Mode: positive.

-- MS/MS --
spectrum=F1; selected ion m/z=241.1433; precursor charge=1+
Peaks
mz[181.086] = 100 [C10H13O3+ (C3H8O lost)]
mz[205.122] = 82 [C13H17O2+ (2 H2O lost)]
mz[223.133] = 46 [C13H19O3+ (H2O lost)]
mz[241.144] = 43 [C13H21O4+ (precursor)]
mz[209.081] = 33
mz[187.112] = 31 [C13H15O+ (3 H2O lost)]
mz[195.138] = 27 [C12H19O2+ (CH2O2 lost)]
mz[163.112] = 25 [C11H15O+ (C2H6O3 lost)]
mz[121.065] = 21 [C8H9O+ (C5H12O3 lost)]
mz[163.075] = 20 [C10H11O2+ (C3H10O2 lost)]
mz[109.101] = 20 [C8H13+ (C5H8O4 lost)]
mz[209.117] = 19 [C12H17O3+ (CH4O lost)]
mz[169.101] = 19 [C13H13+ (H8O4 lost)]
mz[177.127] = 18 [C12H17O+ (CH2O2 + H2O lost)]
mz[123.044] = 16 [C7H7O2+ (C6H14O2 lost)]
mz[159.117] = 16 [C12H15+ (CH6O4 lost)]
mz[135.081] = 16 [C9H11O+ (C4H10O3 lost)]
mz[181.122] = 15 [C11H17O2+ (C2H4O2 lost)]
mz[123.080] = 15 [C8H11O+ (C5H10O3 lost)]
mz[135.117] = 15 [C10H15+ (C3H6O4 lost)]
mz[167.070] = 15 [C9H11O3+ (C4H10O lost)]
mz[121.101] = 15 [C9H13+ (C4H8O4 lost)]
mz[195.102] = 13 [C11H15O3+ (C2H6O lost)]
mz[107.085] = 11 [C8H11+ (C5H10O4 lost)]
mz[223.097] = 11
mz[149.096] = 11 [C10H13O+ (C3H8O3 lost)]
mz[153.091] = 11 [C9H13O2+ (C4H8O2 lost)]
mz[191.107] = 11 [C12H15O2+ (CH6O2 lost)]
mz[125.060] = 11 [C7H9O2+ (C6H12O2 lost)]
mz[145.101] = 11 [C11H13+ (C2H8O4 lost)]
mz[137.096] = 10 [C9H13O+ (C4H8O3 lost)]
mz[139.075] = 10 [C8H11O2+ (C5H10O2 lost)]
mz[149.060] = 10
mz[191.070] = 9
mz[93.070] = 9 [C7H9+ (C6H12O4 lost)]
mz[183.102] = 8 [C10H15O3+ (C3H6O lost)]
Interpretation: C13H21O4+; most likely C13H20O4 as [M+H]+. No structure assigned. Retention time: 14.9 min.

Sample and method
Source given for the study: environmental samples
Extract: PPL solid-phase extraction
Method: laboratory 24
Material: algae extract 5% in marine DOM
Title: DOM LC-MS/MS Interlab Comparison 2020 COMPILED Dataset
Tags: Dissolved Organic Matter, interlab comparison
